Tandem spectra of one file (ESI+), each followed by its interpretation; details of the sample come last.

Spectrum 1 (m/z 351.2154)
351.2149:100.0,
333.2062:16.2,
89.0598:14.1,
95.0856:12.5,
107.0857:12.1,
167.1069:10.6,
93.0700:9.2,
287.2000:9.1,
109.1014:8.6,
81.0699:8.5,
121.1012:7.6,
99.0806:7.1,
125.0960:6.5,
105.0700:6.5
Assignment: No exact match. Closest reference: FA 18:3;O2 ([M+H-H2O]+ 293.2111), shifted by +58.0055 (+C2H2O2). Ion formula C20H31O5+. Treat the relationship as a lead only. Observed at 4.5 min.
Peaks: 81.0699 = C6H9+; 93.0700 = C7H9+; 95.0856 = C7H11+; 105.0700 = C8H9+; 107.0857 = C8H11+; 109.1014 = C8H13+; 167.1069 = C10H15O2+; 333.2062 = C20H29O4+ loss of H2O; 351.2149 = precursor

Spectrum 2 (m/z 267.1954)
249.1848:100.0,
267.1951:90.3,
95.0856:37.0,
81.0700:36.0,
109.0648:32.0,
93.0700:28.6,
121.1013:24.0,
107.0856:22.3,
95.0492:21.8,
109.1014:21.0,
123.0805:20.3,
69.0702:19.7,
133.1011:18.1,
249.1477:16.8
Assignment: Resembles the [M+H-H2O]+ spectrum of FA 18:3;O2 (m/z 293.2111); the precursor differs by -C2H2. Ion formula C16H27O3+. The link is tentative. Observed at 4.5 min.
Peaks: 69.0702 = C5H9+; 81.0700 = C6H9+; 93.0700 = C7H9+; 95.0492 = C6H7O+; 95.0856 = C7H11+; 107.0856 = C8H11+; 109.0648 = C7H9O+; 109.1014 = C8H13+; 249.1848 = C16H25O2+ loss of H2O; 267.1951 = precursor

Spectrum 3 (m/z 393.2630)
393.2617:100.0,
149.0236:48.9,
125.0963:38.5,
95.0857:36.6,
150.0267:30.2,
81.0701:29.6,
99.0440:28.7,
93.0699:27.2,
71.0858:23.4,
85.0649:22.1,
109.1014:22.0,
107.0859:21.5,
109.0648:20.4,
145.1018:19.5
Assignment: Ion formula C23H37O5+; adduct and structure open. Observed at 4.6 min.
Peaks: 71.0858 = C5H11+; 81.0701 = C6H9+; 85.0649 = C5H9O+; 93.0699 = C7H9+; 95.0857 = C7H11+; 99.0440 = C5H7O2+; 107.0859 = C8H11+; 109.0648 = C7H9O+; 109.1014 = C8H13+; 145.1018 = C11H13+; 149.0236 = C8H5O3+; 393.2617 = precursor

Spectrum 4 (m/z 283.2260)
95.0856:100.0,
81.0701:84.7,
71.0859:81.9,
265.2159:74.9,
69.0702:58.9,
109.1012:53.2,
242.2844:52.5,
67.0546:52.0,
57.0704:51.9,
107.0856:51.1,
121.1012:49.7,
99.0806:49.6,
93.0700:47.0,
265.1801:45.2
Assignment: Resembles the [M+H]+ spectrum of FA 18:3;O (m/z 295.2268); the precursor differs by -C. Likely C17H30O3, observed as [M+H]+. The formula is firmer than the structure. Observed at 4.6 min.
Peaks: 57.0704 = C4H9+; 67.0546 = C5H7+; 69.0702 = C5H9+; 71.0859 = C5H11+; 81.0701 = C6H9+; 93.0700 = C7H9+; 95.0856 = C7H11+; 99.0806 = C6H11O+; 107.0856 = C8H11+; 109.1012 = C8H13+; 265.2159 = C17H29O2+ loss of H2O

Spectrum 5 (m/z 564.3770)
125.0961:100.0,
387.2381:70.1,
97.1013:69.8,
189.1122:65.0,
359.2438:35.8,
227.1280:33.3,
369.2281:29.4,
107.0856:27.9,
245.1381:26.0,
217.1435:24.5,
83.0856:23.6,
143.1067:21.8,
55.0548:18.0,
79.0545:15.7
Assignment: C28H54NO10+; most likely C28H50O10 as [M+NH4]+. No structure assigned. Observed at 4.7 min.
Peaks: 55.0548 = C4H7+; 79.0545 = C6H7+; 83.0856 = C6H11+; 97.1013 = C7H13+; 107.0856 = C8H11+; 143.1067 = C8H15O2+; 189.1122 = C9H17O4+; 217.1435 = C11H21O4+; 227.1280 = C12H19O4+; 245.1381 = C12H21O5+; 359.2438 = C19H35O6+; 387.2381 = C20H35O7+

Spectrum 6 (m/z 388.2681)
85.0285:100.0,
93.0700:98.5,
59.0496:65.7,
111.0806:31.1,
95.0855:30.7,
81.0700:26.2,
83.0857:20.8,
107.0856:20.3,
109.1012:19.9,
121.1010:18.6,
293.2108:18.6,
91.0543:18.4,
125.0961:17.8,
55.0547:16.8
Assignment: acylcarnitine; CAR 13:1;O2; C20H37NO6; [M+H]+. Observed at 4.7 min.
Peaks: 55.0547 = C4H7+; 59.0496 = C3H7O+; 81.0700 = C6H9+; 83.0857 = C6H11+; 85.0285 = C4H5O2+; 91.0543 = C7H7+; 93.0700 = C7H9+; 95.0855 = C7H11+; 107.0856 = C8H11+; 109.1012 = C8H13+; 111.0806 = C7H11O+; 293.2108 = C18H29O3+ loss of C2H9NO3

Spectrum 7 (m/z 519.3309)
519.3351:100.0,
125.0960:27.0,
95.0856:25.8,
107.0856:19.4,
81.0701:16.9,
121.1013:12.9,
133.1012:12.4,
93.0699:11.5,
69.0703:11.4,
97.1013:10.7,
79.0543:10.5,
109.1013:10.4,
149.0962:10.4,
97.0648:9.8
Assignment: Best formula C30H46O7 as [M+H]+; not identified further. Observed at 4.7 min.
Peaks: 69.0703 = C5H9+; 79.0543 = C6H7+; 81.0701 = C6H9+; 93.0699 = C7H9+; 95.0856 = C7H11+; 97.0648 = C6H9O+; 97.1013 = C7H13+; 107.0856 = C8H11+; 109.1013 = C8H13+; 149.0962 = C10H13O+; 519.3351 = precursor

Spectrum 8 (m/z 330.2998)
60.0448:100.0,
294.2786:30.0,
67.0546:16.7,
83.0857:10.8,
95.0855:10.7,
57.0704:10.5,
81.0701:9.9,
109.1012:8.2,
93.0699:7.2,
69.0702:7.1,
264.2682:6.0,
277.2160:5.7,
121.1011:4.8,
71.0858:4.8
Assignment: C19H40NO3+; most likely C19H39NO3 as [M+H]+. No structure assigned. Observed at 4.8 min.
Peaks: 57.0704 = C4H9+; 60.0448 = C2H6NO+; 67.0546 = C5H7+; 69.0702 = C5H9+; 71.0858 = C5H11+; 81.0701 = C6H9+; 83.0857 = C6H11+; 93.0699 = C7H9+; 95.0855 = C7H11+; 109.1012 = C8H13+; 264.2682 = C18H34N+ loss of CH6O3; 294.2786 = C19H36NO+ loss of 2 H2O
Ranked candidates for C19H39NO3 [M+H]+: Penaresidin A, CCC(C)C(O)CCCCCCCCCCC1NC(CO)C1O (0.06); CCC(C)CC(O)CCCCCCCCCC1NC(CO)C1O (0.04); none of these (0.90)

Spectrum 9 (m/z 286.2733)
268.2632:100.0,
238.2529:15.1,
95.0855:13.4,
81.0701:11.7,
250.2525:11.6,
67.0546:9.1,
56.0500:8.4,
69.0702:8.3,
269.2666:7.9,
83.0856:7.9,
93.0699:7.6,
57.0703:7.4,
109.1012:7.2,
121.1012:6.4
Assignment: C17H36NO2+; most likely C17H35NO2 as [M+H]+. No structure assigned. Class: Organooxygen compounds. Observed at 4.9 min.
Peaks: 56.0500 = C3H6N+; 57.0703 = C4H9+; 67.0546 = C5H7+; 69.0702 = C5H9+; 81.0701 = C6H9+; 83.0856 = C6H11+; 93.0699 = C7H9+; 95.0855 = C7H11+; 109.1012 = C8H13+; 238.2529 = C16H32N+ loss of CH4O2; 250.2525 = C17H32N+ loss of 2 H2O; 268.2632 = C17H34NO+ loss of H2O

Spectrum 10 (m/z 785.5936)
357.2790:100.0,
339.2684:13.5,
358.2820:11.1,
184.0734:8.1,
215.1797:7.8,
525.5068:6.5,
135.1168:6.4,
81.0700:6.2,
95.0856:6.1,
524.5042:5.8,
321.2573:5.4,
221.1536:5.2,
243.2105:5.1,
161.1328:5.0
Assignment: Ion formula C48H81O8+; adduct and structure open. Observed at 5.0 min.
Peaks: 81.0700 = C6H9+; 95.0856 = C7H11+; 161.1328 = C12H17+; 215.1797 = C16H23+; 221.1536 = C14H21O2+; 243.2105 = C18H27+; 321.2573 = C24H33+; 339.2684 = C24H35O+; 357.2790 = C24H37O2+
Ranked candidates for C24H40O4 [2M+H]+: Deoxycholic acid, CC(CCC(=O)O)C1CCC2C3CCC4CC(O)CCC4(C)C3CC(O)C12C (0.30); ChenoDeoxyCholic acid, CC(CCC(=O)O)C1CCC2C3C(O)CC4CC(O)CCC4(C)C3CCC12C (0.20); Hyodeoxycholic acid, CC(CCC(=O)O)C1CCC2C3CC(O)C4CC(O)CCC4(C)C3CCC12C (0.05); CC(CCC(=O)O)C1CCC2C3CCC4CC(O)CCC4(C)C3C(O)CC12C (0.04); 1beta,3alpha-Dihydroxy-5beta-cholan-24-oic Acid, CC(CCC(=O)O)C1CCC2C3CCC4CC(O)CC(O)C4(C)C3CCC12C (0.04); none of these (0.37)

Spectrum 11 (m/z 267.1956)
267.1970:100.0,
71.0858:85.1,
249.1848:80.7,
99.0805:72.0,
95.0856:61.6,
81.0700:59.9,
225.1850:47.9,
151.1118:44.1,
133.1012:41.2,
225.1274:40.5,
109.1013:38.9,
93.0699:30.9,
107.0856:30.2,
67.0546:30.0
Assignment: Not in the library, but it fragments like FA 18:2;O offset by -30.0470 = -C2H6. That gives C16H26O3 ([M+H]+). Treat the relationship as a lead only. Observed at 5.0 min.
Peaks: 67.0546 = C5H7+; 71.0858 = C5H11+; 81.0700 = C6H9+; 93.0699 = C7H9+; 95.0856 = C7H11+; 99.0805 = C6H11O+; 107.0856 = C8H11+; 109.1013 = C8H13+; 151.1118 = C10H15O+; 249.1848 = C16H25O2+ loss of H2O; 267.1970 = precursor

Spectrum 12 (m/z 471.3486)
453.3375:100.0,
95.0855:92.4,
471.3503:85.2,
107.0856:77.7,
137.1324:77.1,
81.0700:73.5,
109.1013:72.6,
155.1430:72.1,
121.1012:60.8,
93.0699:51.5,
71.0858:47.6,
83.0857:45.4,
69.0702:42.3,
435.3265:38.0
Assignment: C30H47O4+; most likely C30H46O4 as [M+H]+. No structure assigned. Observed at 5.0 min.
Peaks: 69.0702 = C5H9+; 71.0858 = C5H11+; 81.0700 = C6H9+; 83.0857 = C6H11+; 93.0699 = C7H9+; 95.0855 = C7H11+; 107.0856 = C8H11+; 109.1013 = C8H13+; 137.1324 = C10H17+; 155.1430 = C10H19O+; 435.3265 = C30H43O2+ loss of 2 H2O; 453.3375 = C30H45O3+ loss of H2O; 471.3503 = precursor
Ranked candidates for C30H46O4 [M+H]+: CC(C)C(=O)CCC(C)C1CCC2(C)C3=C(C(=O)CC12C)C1(C)CCC(O)C(C)(C)C1CC3=O (0.11); 11-Keto-beta-boswellic acid, CC1CCC2(C)CCC3(C)C(=CC(=O)C4C5(C)CCC(O)C(C)(C(=O)O)C5CCC43C)C2C1C (0.04); none of these (0.85)

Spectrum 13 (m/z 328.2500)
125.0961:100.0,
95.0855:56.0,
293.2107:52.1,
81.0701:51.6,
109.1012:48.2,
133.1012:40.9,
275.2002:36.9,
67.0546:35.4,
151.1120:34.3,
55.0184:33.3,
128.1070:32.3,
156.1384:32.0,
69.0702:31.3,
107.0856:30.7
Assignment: Ion formula C18H34NO4+; adduct and structure open. Observed at 5.1 min.
Peaks: 55.0184 = C3H3O+; 67.0546 = C5H7+; 69.0702 = C5H9+; 81.0701 = C6H9+; 95.0855 = C7H11+; 107.0856 = C8H11+; 109.1012 = C8H13+; 151.1120 = C10H15O+; 156.1384 = C9H18NO+; 275.2002 = C18H27O2+ loss of 2 H2O + NH3; 293.2107 = C18H29O3+ loss of H2O + NH3

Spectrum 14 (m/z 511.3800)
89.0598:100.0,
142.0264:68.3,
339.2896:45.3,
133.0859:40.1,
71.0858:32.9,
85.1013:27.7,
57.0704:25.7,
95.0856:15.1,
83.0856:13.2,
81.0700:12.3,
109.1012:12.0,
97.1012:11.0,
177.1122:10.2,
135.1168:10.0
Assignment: Ion formula C26H55O9+; adduct and structure open. Class: Organooxygen compounds. Observed at 5.2 min.
Peaks: 57.0704 = C4H9+; 71.0858 = C5H11+; 81.0700 = C6H9+; 83.0856 = C6H11+; 85.1013 = C6H13+; 89.0598 = C4H9O2+; 95.0856 = C7H11+; 97.1012 = C7H13+; 109.1012 = C8H13+; 142.0264 = C6H6O4+•; 177.1122 = C8H17O4+

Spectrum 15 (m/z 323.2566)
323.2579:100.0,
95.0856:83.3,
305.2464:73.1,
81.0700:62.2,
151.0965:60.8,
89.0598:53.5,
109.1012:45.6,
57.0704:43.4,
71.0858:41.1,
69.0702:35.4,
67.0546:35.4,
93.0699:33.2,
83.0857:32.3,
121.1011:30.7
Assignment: C20H35O3+; most likely C20H34O3 as [M+H]+. No structure assigned. Observed at 5.3 min.
Peaks: 57.0704 = C4H9+; 67.0546 = C5H7+; 69.0702 = C5H9+; 71.0858 = C5H11+; 81.0700 = C6H9+; 83.0857 = C6H11+; 93.0699 = C7H9+; 95.0856 = C7H11+; 109.1012 = C8H13+; 305.2464 = C20H33O2+ loss of H2O; 323.2579 = precursor

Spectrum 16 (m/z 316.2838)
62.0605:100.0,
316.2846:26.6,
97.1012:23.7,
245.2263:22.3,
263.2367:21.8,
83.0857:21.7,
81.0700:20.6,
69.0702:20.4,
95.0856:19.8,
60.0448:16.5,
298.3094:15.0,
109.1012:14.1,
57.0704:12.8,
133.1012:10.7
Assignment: Ion formula C18H38NO3+; adduct and structure open. Observed at 5.4 min.
Peaks: 57.0704 = C4H9+; 60.0448 = C2H6NO+; 62.0605 = C2H8NO+; 69.0702 = C5H9+; 81.0700 = C6H9+; 83.0857 = C6H11+; 95.0856 = C7H11+; 97.1012 = C7H13+; 109.1012 = C8H13+; 245.2263 = C18H29+ loss of H9NO3; 263.2367 = C18H31O+ loss of 2 H2O + NH3; 316.2846 = precursor

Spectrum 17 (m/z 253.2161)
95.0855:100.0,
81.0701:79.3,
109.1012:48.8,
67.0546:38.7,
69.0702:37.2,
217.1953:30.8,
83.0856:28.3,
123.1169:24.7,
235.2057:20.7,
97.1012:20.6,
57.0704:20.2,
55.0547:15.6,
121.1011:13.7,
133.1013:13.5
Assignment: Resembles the [M+H-2H2O]+ spectrum of 8-hydroxy-8-(3-octyloxiran-2-yl)octanoic acid (CCCCCCCCC1OC1C(O)CCCCCCC(=O)O, m/z 279.2319); the precursor differs by -C2H2. Ion formula C16H29O2+. The link is tentative. Observed at 5.4 min.
Peaks: 55.0547 = C4H7+; 57.0704 = C4H9+; 67.0546 = C5H7+; 69.0702 = C5H9+; 81.0701 = C6H9+; 83.0856 = C6H11+; 95.0855 = C7H11+; 97.1012 = C7H13+; 109.1012 = C8H13+; 123.1169 = C9H15+; 217.1953 = C16H25+ loss of 2 H2O; 235.2057 = C16H27O+ loss of H2O

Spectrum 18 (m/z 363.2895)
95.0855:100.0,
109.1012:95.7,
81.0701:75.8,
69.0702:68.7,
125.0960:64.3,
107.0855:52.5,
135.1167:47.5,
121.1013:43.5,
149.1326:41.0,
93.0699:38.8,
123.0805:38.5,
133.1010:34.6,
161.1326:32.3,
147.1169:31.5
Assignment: Level 3: related to FA 20:4, with +C3H6O (+58.0419 Da). That gives C23H38O3 ([M+H]+). The formula is firmer than the structure. Observed at 5.4 min.
Peaks: 69.0702 = C5H9+; 81.0701 = C6H9+; 93.0699 = C7H9+; 95.0855 = C7H11+; 107.0855 = C8H11+; 109.1012 = C8H13+; 147.1169 = C11H15+; 149.1326 = C11H17+; 161.1326 = C12H17+

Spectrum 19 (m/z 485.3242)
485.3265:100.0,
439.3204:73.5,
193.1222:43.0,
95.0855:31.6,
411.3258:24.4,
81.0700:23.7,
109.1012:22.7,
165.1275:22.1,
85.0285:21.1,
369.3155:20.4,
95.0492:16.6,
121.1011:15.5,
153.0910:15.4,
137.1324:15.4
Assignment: Ion formula C30H45O5+; adduct and structure open. Observed at 5.5 min.
Peaks: 81.0700 = C6H9+; 85.0285 = C4H5O2+; 95.0492 = C6H7O+; 95.0855 = C7H11+; 109.1012 = C8H13+; 137.1324 = C10H17+; 153.0910 = C9H13O2+; 165.1275 = C11H17O+; 193.1222 = C12H17O2+; 369.3155 = C26H41O+; 411.3258 = C28H43O2+ loss of C2H2O3; 439.3204 = C29H43O3+ loss of CH2O2; 485.3265 = precursor

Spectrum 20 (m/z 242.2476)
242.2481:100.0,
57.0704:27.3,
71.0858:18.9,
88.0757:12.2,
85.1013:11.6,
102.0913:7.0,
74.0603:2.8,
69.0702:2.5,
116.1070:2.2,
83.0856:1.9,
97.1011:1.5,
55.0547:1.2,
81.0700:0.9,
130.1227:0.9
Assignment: Ion formula C15H32NO+; adduct and structure open. Class: Fatty Acyls. Observed at 5.5 min.
Peaks: 55.0547 = C4H7+; 57.0704 = C4H9+; 69.0702 = C5H9+; 71.0858 = C5H11+; 74.0603 = C3H8NO+; 83.0856 = C6H11+; 85.1013 = C6H13+; 88.0757 = C4H10NO+; 97.1011 = C7H13+; 102.0913 = C5H12NO+; 116.1070 = C6H14NO+; 242.2481 = precursor

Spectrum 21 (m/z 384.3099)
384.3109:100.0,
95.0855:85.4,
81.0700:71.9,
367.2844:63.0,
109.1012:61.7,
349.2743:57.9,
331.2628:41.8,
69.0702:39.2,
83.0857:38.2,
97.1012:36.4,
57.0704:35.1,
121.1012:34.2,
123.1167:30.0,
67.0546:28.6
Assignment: C22H42NO4+; most likely C22H38O4 as [M+NH4]+. No structure assigned. Observed at 5.6 min.
Peaks: 57.0704 = C4H9+; 67.0546 = C5H7+; 69.0702 = C5H9+; 81.0700 = C6H9+; 83.0857 = C6H11+; 95.0855 = C7H11+; 97.1012 = C7H13+; 109.1012 = C8H13+; 123.1167 = C9H15+; 331.2628 = C22H35O2+ loss of 2 H2O + NH3; 349.2743 = C22H37O3+ loss of H2O + NH3; 367.2844 = C22H39O4+ loss of NH3; 384.3109 = precursor

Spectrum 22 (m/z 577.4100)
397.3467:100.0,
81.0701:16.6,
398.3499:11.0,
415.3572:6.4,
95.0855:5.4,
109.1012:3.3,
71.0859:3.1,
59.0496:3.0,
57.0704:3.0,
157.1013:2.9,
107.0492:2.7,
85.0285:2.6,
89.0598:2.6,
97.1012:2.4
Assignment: C34H57O7+; most likely C34H56O7 as [M+H]+. No structure assigned. Class: Steroids and steroid derivatives. Observed at 5.6 min.
Peaks: 81.0701 = C6H9+; 95.0855 = C7H11+; 397.3467 = C28H45O+; 415.3572 = C28H47O2+
Ranked candidates for C34H56O7 [M+H]+: CC(C)C(C)CCC(C)C1CCC2C3C(=O)C=C4CC(OC5OC(CO)C(O)C(O)C5O)CCC4(C)C3CCC12C (in silico) (0.11); CC(C)C(C)CCC(C)C1CCC2C3CC=C4CC(OC5OC(CO)C(O)C(O)C5O)CCC4(C)C3C(=O)CC12C (0.04); none of these (0.85)

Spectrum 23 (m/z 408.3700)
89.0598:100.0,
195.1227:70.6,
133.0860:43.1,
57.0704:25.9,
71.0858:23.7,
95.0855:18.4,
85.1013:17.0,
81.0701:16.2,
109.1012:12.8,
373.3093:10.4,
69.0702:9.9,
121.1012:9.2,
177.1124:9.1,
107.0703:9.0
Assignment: C22H50NO5+; most likely C22H46O5 as [M+NH4]+. No structure assigned. Observed at 5.7 min.
Peaks: 57.0704 = C4H9+; 69.0702 = C5H9+; 71.0858 = C5H11+; 81.0701 = C6H9+; 85.1013 = C6H13+; 95.0855 = C7H11+; 107.0703 = C4H11O3+; 109.1012 = C8H13+; 195.1227 = C8H19O5+
Ranked candidates for C22H46O5 [M+NH4]+: 2-[2-[2-(2-tetradecoxyethoxy)ethoxy]ethoxy]ethanol, CCCCCCCCCCCCCCOCCOCCOCCOCCO (0.44); none of these (0.56)

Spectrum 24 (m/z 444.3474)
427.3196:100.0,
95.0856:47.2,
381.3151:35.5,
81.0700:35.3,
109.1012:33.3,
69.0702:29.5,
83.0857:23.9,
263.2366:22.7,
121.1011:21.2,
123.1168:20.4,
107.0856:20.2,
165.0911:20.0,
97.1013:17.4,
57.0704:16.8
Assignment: Best ion formula, uncertain: C28H46NO3+. Another ion of the same compound would help confirm this. Observed at 5.7 min.
Peaks: 57.0704 = C4H9+; 69.0702 = C5H9+; 81.0700 = C6H9+; 83.0857 = C6H11+; 95.0856 = C7H11+; 97.1013 = C7H13+; 107.0856 = C8H11+; 109.1012 = C8H13+; 123.1168 = C9H15+; 165.0911 = C10H13O2+; 263.2366 = C18H31O+; 381.3151 = C27H41O+ loss of CH5NO2; 427.3196 = C28H43O3+ loss of NH3

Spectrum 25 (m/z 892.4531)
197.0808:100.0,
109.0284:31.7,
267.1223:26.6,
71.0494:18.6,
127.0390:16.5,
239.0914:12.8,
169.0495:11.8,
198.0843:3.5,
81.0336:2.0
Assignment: C42H70NO19+; most likely C42H66O19 as [M+NH4]+. No structure assigned. Class: Organooxygen compounds. Observed at 5.7 min.
Peaks: 71.0494 = C4H7O+; 109.0284 = C6H5O2+; 127.0390 = C6H7O3+; 169.0495 = C8H9O4+; 197.0808 = C10H13O4+; 239.0914 = C12H15O5+; 267.1223 = C14H19O5+
Ranked candidates for C42H66O19 [M+NH4]+: CC(=O)OC1C(OC(=O)C(C)C)C(COC(=O)C(C)C)OC1(COC(=O)C(C)C)OC1OC(COC(=O)C(C)C)C(OC(=O)C(C)C)C(OC(=O)C(C)C)C1OC(=O)C(C)C (0.19); CC(=O)OCC1OC(OC2OC(COC(=O)C(C)C)C(OC(=O)C(C)C)C(OC(=O)C(C)C)C2OC(=O)C(C)C)C(OC(=O)C(C)C)C(OC(=O)C(C)C)C1OC(=O)C(C)C (0.05); CC(=O)OC1C(COC(=O)C(C)C)OC(OC2OC(COC(=O)C(C)C)C(OC(=O)C(C)C)C(OC(=O)C(C)C)C2OC(=O)C(C)C)C(OC(=O)C(C)C)C1OC(=O)C(C)C (0.04); none of these (0.72)

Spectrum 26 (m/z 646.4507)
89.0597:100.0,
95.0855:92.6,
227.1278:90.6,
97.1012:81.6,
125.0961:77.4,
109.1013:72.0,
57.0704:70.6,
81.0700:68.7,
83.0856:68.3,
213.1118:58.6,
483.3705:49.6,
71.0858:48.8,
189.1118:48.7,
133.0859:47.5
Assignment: Ion formula C34H64NO10+; adduct and structure open. Class: Glycerolipids. Observed at 5.8 min.
Peaks: 57.0704 = C4H9+; 71.0858 = C5H11+; 81.0700 = C6H9+; 83.0856 = C6H11+; 95.0855 = C7H11+; 97.1012 = C7H13+; 109.1013 = C8H13+; 189.1118 = C9H17O4+; 213.1118 = C11H17O4+; 227.1278 = C12H19O4+

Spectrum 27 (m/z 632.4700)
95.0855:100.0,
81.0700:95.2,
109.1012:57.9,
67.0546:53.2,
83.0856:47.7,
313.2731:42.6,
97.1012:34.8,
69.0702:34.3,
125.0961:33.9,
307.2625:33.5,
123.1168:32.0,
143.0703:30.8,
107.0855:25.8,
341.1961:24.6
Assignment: C34H66NO9+; most likely C34H62O9 as [M+NH4]+. No structure assigned. Observed at 5.9 min.
Peaks: 67.0546 = C5H7+; 69.0702 = C5H9+; 81.0700 = C6H9+; 83.0856 = C6H11+; 95.0855 = C7H11+; 97.1012 = C7H13+; 107.0855 = C8H11+; 109.1012 = C8H13+; 123.1168 = C9H15+; 143.0703 = C7H11O3+; 307.2625 = C20H35O2+; 313.2731 = C19H37O3+; 341.1961 = C18H29O6+

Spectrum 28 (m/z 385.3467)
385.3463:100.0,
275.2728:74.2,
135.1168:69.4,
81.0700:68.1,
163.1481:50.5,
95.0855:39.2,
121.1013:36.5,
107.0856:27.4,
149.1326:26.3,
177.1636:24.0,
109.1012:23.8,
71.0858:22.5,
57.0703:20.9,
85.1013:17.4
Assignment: Ion formula C27H45O+; adduct and structure open. Observed at 6.2 min.
Peaks: 57.0703 = C4H9+; 71.0858 = C5H11+; 81.0700 = C6H9+; 85.1013 = C6H13+; 95.0855 = C7H11+; 107.0856 = C8H11+; 109.1012 = C8H13+; 149.1326 = C11H17+; 163.1481 = C12H19+; 177.1636 = C13H21+; 275.2728 = C20H35+; 385.3463 = precursor

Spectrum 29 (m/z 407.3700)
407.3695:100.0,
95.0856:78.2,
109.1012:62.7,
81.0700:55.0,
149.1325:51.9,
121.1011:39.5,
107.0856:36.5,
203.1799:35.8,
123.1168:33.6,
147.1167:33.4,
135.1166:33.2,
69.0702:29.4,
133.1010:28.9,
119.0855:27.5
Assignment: Ion formula C30H47+; adduct and structure open. Observed at 6.2 min.
Peaks: 69.0702 = C5H9+; 81.0700 = C6H9+; 95.0856 = C7H11+; 107.0856 = C8H11+; 109.1012 = C8H13+; 119.0855 = C9H11+; 123.1168 = C9H15+; 147.1167 = C11H15+; 149.1325 = C11H17+; 203.1799 = C15H23+; 407.3695 = precursor

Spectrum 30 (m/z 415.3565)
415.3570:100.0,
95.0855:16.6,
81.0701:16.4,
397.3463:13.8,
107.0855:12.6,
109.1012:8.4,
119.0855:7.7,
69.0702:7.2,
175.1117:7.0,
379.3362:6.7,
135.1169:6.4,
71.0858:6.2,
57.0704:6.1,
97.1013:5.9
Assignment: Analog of Ergosterol peroxide (CC(C)C(C)C=CC(C)C1CCC2C1(C)CCC1C23C=CC2(CC(O)CCC12C)OO3); mass difference -13.9793, +H2 -O. Likely C28H46O2, observed as [M+H]+. Reads as a carbonyl reduced to CH2. The link is tentative. Observed at 6.2 min.
Peaks: 57.0704 = C4H9+; 69.0702 = C5H9+; 81.0701 = C6H9+; 95.0855 = C7H11+; 97.1013 = C7H13+; 107.0855 = C8H11+; 109.1012 = C8H13+; 119.0855 = C9H11+; 175.1117 = C12H15O+; 379.3362 = C28H43+ loss of 2 H2O; 397.3463 = C28H45O+ loss of H2O; 415.3570 = precursor

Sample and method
Species: Homo sapiens
Mass spectrometer: Q Exactive
Study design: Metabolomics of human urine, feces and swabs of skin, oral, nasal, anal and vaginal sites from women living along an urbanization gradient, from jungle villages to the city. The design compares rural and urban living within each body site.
Sample: clinical group: healthy; material: anal region; extract: ethanol-water (9:1); method: C18 positive ESI, Q Exactive
Study: Amerindians UrbanizationGradient
